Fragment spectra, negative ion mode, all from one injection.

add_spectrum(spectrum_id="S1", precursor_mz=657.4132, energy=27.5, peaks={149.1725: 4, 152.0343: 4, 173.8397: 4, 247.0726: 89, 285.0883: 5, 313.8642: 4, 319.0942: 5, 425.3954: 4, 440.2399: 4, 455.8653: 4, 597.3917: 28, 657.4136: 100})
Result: No confident match or formula.

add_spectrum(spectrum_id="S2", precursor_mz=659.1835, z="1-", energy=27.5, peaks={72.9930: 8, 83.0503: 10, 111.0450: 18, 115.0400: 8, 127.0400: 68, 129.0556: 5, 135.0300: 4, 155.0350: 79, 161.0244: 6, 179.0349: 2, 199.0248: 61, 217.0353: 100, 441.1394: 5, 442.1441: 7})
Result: Assigned ions: 217.0353 C8H9O7-, 199.0248 C8H7O6-, 155.0350 C7H7O4-, 127.0400 C6H7O3-. Formula C28H36O18 ([M-H]-), rings plus double bonds: 11. No structure assigned.

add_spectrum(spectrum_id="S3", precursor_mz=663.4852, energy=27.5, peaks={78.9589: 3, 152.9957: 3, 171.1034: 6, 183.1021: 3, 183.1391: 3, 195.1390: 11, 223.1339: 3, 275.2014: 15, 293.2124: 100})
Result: No confident match or formula.

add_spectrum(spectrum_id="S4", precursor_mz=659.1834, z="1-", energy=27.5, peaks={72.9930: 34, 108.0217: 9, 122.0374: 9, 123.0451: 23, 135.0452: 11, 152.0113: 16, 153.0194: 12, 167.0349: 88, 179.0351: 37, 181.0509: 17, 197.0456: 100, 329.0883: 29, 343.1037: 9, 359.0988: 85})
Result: Peaks explained: 359.0988 C15H19O10-, 197.0456 C9H9O5-, 179.0351 C9H7O4-, 167.0349 C8H7O4-. Ion formula C28H35O18-; adduct and structure open. Confidence 0.99.

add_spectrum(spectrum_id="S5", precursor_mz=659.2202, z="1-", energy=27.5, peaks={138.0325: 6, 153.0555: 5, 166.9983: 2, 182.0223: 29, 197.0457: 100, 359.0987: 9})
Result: Peaks explained: 359.0987 C15H19O10-, 197.0457 C9H9O5-, 153.0555 C8H9O3-. Ion formula C29H39O17-; adduct and structure open. Likely class: Tannins. Confidence 0.96.

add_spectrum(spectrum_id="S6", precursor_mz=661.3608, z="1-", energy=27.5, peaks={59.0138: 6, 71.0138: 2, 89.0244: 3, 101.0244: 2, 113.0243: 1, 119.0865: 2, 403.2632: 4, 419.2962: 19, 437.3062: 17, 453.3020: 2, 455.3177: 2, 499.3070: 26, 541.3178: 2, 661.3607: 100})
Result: Assigned ions: 499.3070 C30H43O6-, 437.3062 C29H41O3-, 419.2962 C29H39O2-. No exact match. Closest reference: Glucopyranose, 1-O-[(2alpha,3beta,5xi,9xi,18xi)-2,3,19,24-tetrahydroxy-24,28-dioxoolean-12-en-28-yl]-, CC1(C)CCC2(C(=O)OC3OC(CO)C(O)C(O)C3O)CCC3(C)C(=CCC4C5(C)CC(O)C(O)C(C)(C(=O)O)C5CCC43C)C2C1O ([M-H]- 679.3699), shifted by -18.0106 (-H2O). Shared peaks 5, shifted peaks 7. That gives C36H53O11-. Likely change: water lost: an anhydro form, or an in-source dehydration ion of the same compound. The link is tentative. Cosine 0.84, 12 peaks.

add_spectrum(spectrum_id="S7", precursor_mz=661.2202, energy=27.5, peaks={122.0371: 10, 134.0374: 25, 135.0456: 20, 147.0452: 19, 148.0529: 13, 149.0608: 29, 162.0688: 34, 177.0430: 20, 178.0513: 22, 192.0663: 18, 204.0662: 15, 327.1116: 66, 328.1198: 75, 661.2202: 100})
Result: Unknown.

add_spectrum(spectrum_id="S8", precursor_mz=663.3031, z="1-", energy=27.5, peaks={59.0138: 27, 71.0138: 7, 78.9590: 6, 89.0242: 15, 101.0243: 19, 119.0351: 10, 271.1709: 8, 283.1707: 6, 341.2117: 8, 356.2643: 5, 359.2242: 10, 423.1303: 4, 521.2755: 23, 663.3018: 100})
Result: Peaks explained: 521.2755 C28H41O9-, 59.0138 C2H3O2-. Ion formula C34H47O13-; adduct and structure open. Confidence 0.98.

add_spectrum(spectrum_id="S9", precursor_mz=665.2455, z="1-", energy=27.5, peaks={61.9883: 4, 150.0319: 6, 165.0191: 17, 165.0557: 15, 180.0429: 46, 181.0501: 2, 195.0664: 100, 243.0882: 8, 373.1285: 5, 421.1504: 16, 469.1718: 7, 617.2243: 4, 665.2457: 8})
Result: Main product ions: 469.1718 C22H29O11-, 421.1504 C21H25O9-, 243.0882 C11H15O6-, 195.0664 C10H11O4-, 165.0557 C9H9O3-, 165.0191 C8H5O4-. C32H41O15-; most likely C32H42O15 as [M-H]-. No structure assigned. Likely class: Dibenzylbutane lignans. Confidence 0.99.
Ranked candidates for C32H42O15 [M-H]-: COc1cc(C(O)C(CO)Oc2c(OC)cc(C(O)C(CO)Oc3c(OC)cc(C(O)C(O)CO)cc3OC)cc2OC)ccc1O (in silico): 0.20 | other: 0.80

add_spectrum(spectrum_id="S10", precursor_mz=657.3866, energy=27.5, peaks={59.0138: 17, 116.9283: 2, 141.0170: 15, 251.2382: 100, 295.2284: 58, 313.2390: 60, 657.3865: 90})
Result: No annotation.

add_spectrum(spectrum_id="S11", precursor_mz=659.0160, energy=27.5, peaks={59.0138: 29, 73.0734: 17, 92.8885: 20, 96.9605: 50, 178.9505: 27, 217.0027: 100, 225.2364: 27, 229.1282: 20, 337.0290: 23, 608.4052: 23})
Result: Unknown.

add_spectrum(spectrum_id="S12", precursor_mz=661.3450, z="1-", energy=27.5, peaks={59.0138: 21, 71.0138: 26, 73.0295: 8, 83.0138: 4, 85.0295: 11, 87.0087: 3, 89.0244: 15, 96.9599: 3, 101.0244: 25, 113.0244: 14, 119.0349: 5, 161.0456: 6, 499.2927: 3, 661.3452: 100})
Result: Main product ions: 101.0244 C4H5O3-, 71.0138 C3H3O2-, 59.0138 C2H3O2-. C32H53O14-; most likely C32H54O14 as [M-H]-. No structure assigned. Likely class: Prenol lipids. Confidence 0.98.

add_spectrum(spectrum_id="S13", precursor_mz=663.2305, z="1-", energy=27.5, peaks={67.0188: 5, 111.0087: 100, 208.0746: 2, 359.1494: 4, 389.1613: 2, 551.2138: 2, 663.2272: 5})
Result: Main product ions: 111.0087 C5H3O3-, 67.0188 C4H3O-. Ion formula C32H39O15-; adduct and structure open. Confidence 0.91.

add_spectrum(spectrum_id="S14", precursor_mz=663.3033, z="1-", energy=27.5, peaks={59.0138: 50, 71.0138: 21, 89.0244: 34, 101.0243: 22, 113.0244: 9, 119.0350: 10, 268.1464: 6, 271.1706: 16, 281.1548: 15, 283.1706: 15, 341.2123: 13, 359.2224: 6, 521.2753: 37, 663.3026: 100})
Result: Fragment formulas: 521.2753 C28H41O9-, 59.0138 C2H3O2-. Ion formula C34H47O13-; adduct and structure open. Confidence 0.98.

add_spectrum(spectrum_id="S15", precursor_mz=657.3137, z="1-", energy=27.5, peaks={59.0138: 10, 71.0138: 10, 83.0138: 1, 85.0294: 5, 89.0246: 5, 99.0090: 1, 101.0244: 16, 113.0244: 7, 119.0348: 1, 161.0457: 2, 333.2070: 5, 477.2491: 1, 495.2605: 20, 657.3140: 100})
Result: Main product ions: 495.2605 C26H39O9-, 101.0244 C4H5O3-. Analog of Steviolbioside (C=C1CC23CCC4C(C)(C(=O)O)CCCC4(C)C2CCC1(OC1OC(CO)C(O)C(O)C1OC1OC(CO)C(O)C(O)C1O)C3); mass difference +15.9949, +O. (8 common, 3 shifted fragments) Likely C32H50O14, observed as [M-H]-. Probably an extra oxygen (hydroxylated or oxidized form); the site is not known. Treat the relationship as a lead only. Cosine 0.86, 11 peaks.

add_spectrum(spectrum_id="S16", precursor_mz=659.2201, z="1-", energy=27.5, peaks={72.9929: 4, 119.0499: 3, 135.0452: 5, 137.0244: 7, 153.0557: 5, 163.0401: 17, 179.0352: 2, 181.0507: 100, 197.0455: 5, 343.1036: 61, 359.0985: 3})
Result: Main product ions: 343.1036 C15H19O9-, 181.0507 C9H9O4-, 163.0401 C9H7O3-, 137.0244 C7H5O3-. Level 4: C29H40O17 | [M-H]-.

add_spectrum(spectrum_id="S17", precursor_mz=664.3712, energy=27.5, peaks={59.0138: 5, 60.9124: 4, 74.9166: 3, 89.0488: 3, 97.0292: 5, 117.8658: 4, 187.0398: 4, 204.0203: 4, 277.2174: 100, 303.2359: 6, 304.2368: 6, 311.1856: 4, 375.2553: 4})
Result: Unassigned.

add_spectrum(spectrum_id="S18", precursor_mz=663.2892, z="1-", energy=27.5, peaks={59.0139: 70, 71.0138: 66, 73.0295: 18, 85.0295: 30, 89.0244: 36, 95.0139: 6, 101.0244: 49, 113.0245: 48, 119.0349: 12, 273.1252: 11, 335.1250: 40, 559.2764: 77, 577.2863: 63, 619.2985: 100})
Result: Fragments: 619.2985 C29H47O14-, 559.2764 C27H43O12-, 71.0138 C3H3O2-, 59.0139 C2H3O2-. C30H47O16-; most likely C30H48O16 as [M-H]-. No structure assigned. Confidence 0.93.

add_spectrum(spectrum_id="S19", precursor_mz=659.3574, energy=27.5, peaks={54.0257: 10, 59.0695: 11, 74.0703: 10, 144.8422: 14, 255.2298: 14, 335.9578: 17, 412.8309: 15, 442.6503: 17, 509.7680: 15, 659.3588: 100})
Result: Unassigned.

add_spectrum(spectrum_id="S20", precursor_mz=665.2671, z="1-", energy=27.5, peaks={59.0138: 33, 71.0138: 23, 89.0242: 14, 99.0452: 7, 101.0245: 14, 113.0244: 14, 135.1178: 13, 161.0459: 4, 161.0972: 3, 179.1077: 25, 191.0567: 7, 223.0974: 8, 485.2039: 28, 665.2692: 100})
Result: Fragments: 485.2039 C23H33O11-, 59.0138 C2H3O2-. Ion formula C29H45O17-; adduct and structure open. Confidence 0.98.

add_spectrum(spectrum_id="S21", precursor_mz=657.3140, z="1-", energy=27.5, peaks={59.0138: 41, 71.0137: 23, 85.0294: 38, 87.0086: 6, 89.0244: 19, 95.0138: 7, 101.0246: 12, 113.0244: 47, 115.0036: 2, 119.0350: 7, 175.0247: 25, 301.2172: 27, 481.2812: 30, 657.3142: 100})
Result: Main product ions: 481.2812 C26H41O8-, 113.0244 C5H5O3-, 85.0294 C4H5O2-, 59.0138 C2H3O2-. Ion formula C32H49O14-; adduct and structure open. Confidence 0.94.

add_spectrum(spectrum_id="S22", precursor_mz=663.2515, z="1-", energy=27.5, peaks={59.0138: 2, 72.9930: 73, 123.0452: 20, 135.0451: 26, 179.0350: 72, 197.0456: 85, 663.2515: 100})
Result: Fragment formulas: 197.0456 C9H9O5-, 179.0350 C9H7O4-, 135.0451 C8H7O2-, 123.0452 C7H7O2-, 72.9930 C2HO3-. Formula only (level 4): ion C29H43O17-; adduct uncertain.

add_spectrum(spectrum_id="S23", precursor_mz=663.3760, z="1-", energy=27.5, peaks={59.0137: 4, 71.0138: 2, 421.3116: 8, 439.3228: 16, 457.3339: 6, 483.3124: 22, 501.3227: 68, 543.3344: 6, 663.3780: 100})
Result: Level 2: Ilexsaponin A1 | C36H56O11 | [M-H]- | CC1CCC2(C(=O)OC3OC(CO)C(O)C(O)C3O)CCC3(C)C(=CCC4C5(C)CCC(O)C(C)(C(=O)O)C5CCC43C)C2C1(C)O No standard was run, so an isomer is possible. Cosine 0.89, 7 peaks.

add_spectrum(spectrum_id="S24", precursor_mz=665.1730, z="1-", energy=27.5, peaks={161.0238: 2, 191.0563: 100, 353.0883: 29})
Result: Fragments: 353.0883 C16H17O9-, 191.0563 C7H11O6-. C30H33O17-; most likely C30H34O17 as [M-H]-. No structure assigned. Confidence 0.83.

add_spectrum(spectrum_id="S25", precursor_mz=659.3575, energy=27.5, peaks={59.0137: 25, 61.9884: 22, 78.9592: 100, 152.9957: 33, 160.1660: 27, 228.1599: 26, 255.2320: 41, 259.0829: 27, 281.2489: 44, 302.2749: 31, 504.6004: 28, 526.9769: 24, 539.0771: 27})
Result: Not annotated.

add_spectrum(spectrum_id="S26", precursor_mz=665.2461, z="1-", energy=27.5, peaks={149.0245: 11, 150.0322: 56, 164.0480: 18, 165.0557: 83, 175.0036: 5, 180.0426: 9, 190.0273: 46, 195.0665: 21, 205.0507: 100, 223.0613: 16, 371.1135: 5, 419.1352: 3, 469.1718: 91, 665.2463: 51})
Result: Fragment formulas: 469.1718 C22H29O11-, 205.0507 C11H9O4-, 165.0557 C9H9O3-. Ion formula C32H41O15-; adduct and structure open. Confidence 0.97.

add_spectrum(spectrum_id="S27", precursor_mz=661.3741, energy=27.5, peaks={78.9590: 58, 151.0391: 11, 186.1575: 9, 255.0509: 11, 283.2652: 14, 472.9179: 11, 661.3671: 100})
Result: Not annotated.

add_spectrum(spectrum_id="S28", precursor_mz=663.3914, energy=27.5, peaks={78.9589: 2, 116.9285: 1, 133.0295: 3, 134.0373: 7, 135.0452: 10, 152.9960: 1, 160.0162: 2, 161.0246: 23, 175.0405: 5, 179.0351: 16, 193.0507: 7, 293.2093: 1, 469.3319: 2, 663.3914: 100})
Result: No annotation.

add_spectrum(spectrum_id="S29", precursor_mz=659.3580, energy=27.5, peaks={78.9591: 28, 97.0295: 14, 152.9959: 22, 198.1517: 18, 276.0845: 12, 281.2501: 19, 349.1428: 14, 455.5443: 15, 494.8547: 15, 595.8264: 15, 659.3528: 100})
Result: Unknown.

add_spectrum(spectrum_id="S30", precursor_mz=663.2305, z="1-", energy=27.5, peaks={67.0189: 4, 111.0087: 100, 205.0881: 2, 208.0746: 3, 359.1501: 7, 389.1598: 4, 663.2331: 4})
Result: Main product ions: 359.1501 C20H23O6-, 111.0087 C5H3O3-. Ion formula C32H39O15-; adduct and structure open. Confidence 0.91.

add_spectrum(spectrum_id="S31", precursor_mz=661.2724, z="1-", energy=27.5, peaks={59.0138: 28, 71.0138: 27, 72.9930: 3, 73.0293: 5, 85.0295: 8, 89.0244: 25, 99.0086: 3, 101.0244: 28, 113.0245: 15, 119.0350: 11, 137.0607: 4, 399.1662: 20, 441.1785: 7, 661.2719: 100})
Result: Fragment formulas: 399.1662 C19H27O9-, 113.0245 C5H5O3-, 101.0244 C4H5O3-, 89.0244 C3H5O3-, 71.0138 C3H3O2-, 59.0138 C2H3O2-. C30H45O16-; most likely C30H46O16 as [M-H]-. No structure assigned. Confidence 0.92.

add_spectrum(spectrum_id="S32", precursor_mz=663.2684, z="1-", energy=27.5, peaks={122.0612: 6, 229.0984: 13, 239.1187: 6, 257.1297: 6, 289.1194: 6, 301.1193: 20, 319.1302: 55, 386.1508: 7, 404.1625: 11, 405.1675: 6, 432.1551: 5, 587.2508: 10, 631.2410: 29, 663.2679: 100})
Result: Fragments: 631.2410 C33H35N4O9-, 587.2508 C32H35N4O7-, 404.1625 C23H22N3O4-, 319.1302 C16H19N2O5-, 301.1193 C16H17N2O4-, 229.0984 C13H13N2O2-. C34H39N4O10-; most likely C34H40N4O10 as [M-H]-. No structure assigned. Confidence 0.90.

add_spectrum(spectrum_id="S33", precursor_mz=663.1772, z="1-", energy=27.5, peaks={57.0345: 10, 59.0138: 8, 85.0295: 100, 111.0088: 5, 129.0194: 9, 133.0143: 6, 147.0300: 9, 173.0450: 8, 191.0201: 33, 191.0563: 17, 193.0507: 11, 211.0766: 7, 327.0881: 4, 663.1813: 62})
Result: Fragments: 191.0563 C7H11O6-, 191.0201 C6H7O7-, 85.0295 C4H5O2-. Tentative composition C27H35O19-. Confidence 0.58.

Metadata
Study organism: Coptis chinensis
MS platform: Q Exactive
Title: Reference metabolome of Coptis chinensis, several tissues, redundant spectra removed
